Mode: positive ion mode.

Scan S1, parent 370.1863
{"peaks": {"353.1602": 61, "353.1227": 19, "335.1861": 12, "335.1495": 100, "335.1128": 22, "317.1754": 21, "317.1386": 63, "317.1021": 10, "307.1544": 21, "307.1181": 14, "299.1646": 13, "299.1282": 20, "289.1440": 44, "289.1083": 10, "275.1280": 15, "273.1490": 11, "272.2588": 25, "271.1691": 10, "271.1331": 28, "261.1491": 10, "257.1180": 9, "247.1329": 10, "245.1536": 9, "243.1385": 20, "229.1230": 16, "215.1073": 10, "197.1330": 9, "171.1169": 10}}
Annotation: C18H28NO7+; most likely C18H24O7 as [M+NH4]+. No structure assigned. It comes off at 277 s.
Peak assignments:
- 353.1602 = C18H25O7+ loss of NH3
- 335.1495 = C18H23O6+ loss of H2O + NH3
- 317.1386 = C18H21O5+ loss of 2 H2O + NH3
- 307.1544 = C17H23O5+ loss of CH5NO2
- 307.1181 = C16H19O6+ loss of C2H9NO
- 299.1282 = C18H19O4+ loss of H9NO3
- 289.1440 = C17H21O4+ loss of CH7NO3
- 289.1083 = C16H17O5+ loss of C2H11NO2
- 275.1280 = C16H19O4+ loss of C2H9NO3
- 273.1490 = C17H21O3+ loss of CH7NO4
- 271.1331 = C17H19O3+ loss of CH9NO4
- 261.1491 = C16H21O3+
- 257.1180 = C16H17O3+
- 247.1329 = C15H19O3+
- 245.1536 = C16H21O2+
- 243.1385 = C16H19O2+
- 229.1230 = C15H17O2+
- 197.1330 = C15H17+
- 171.1169 = C13H15+

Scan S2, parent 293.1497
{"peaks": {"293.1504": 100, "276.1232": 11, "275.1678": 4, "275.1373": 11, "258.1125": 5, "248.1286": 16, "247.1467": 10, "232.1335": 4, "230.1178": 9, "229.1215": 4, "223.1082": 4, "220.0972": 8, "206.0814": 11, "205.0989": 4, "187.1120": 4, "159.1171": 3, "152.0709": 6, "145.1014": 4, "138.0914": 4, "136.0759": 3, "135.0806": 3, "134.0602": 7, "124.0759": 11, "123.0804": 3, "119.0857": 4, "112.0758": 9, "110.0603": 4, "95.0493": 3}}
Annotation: The ion is C15H21N2O4+. It comes off at 277 s.
Possible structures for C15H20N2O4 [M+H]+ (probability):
- Bripiodionen, CC(C)C1OC(=C2C(=O)C(CC(N)=O)N=C2O)C=CC1C (0.11)
- Epiderstatin, CC1CC(C)C(O)=NC1=CC(=O)CC1CC(=O)N=C(O)C1 (0.08)
- none of these (0.81)
Peak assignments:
- 293.1504 = C15H21N2O4+ (precursor)
- 276.1232 = C15H18NO4+ loss of NH3
- 258.1125 = C15H16NO3+ loss of H2O + NH3
- 248.1286 = C14H18NO3+ loss of CH3NO
- 232.1335 = C14H18NO2+ loss of CH3NO2
- 230.1178 = C14H16NO2+ loss of CH5NO2
- 223.1082 = C11H15N2O3+ loss of C4H6O
- 220.0972 = C12H14NO3+ loss of C3H7NO
- 206.0814 = C11H12NO3+ loss of C4H9NO
- 187.1120 = C13H15O+
- 159.1171 = C12H15+
- 152.0709 = C8H10NO2+
- 138.0914 = C8H12NO+
- 136.0759 = C8H10NO+
- 135.0806 = C9H11O+
- 134.0602 = C8H8NO+
- 124.0759 = C7H10NO+
- 123.0804 = C8H11O+
- 119.0857 = C9H11+
- 112.0758 = C6H10NO+
- 110.0603 = C6H8NO+
- 95.0493 = C6H7O+

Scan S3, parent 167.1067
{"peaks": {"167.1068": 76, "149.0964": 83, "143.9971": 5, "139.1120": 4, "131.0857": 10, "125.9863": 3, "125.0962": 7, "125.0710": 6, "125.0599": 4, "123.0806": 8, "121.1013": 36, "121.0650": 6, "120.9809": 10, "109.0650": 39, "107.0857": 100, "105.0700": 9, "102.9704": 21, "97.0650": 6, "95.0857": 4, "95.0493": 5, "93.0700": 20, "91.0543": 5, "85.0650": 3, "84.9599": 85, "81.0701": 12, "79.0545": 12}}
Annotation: The ion is C10H15O2+. It comes off at 278 s.
Peak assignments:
- 167.1068 = C10H15O2+ (precursor)
- 149.0964 = C10H13O+ loss of H2O
- 131.0857 = C10H11+ loss of 2 H2O
- 125.0962 = C8H13O+ loss of C2H2O
- 123.0806 = C8H11O+ loss of C2H4O
- 121.0650 = C8H9O+ loss of C2H6O
- 109.0650 = C7H9O+ loss of C3H6O
- 107.0857 = C8H11+ loss of C2H4O2
- 105.0700 = C8H9+ loss of C2H6O2
- 97.0650 = C6H9O+ loss of C4H6O
- 95.0857 = C7H11+ loss of C3H4O2
- 95.0493 = C6H7O+ loss of C4H8O
- 93.0700 = C7H9+ loss of C3H6O2
- 91.0543 = C7H7+ loss of C3H8O2
- 81.0701 = C6H9+ loss of C4H6O2
- 79.0545 = C6H7+ loss of C4H8O2

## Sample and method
Source given for the study: environmental samples
MS platform: Q Exactive
Study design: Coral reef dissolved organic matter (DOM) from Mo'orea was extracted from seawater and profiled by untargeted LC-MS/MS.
Method: Q Exactive LC-MS/MS, PPL extract
Setting: coral reef, Mo'orea
Material: seawater DOM (PPL extract)
Study: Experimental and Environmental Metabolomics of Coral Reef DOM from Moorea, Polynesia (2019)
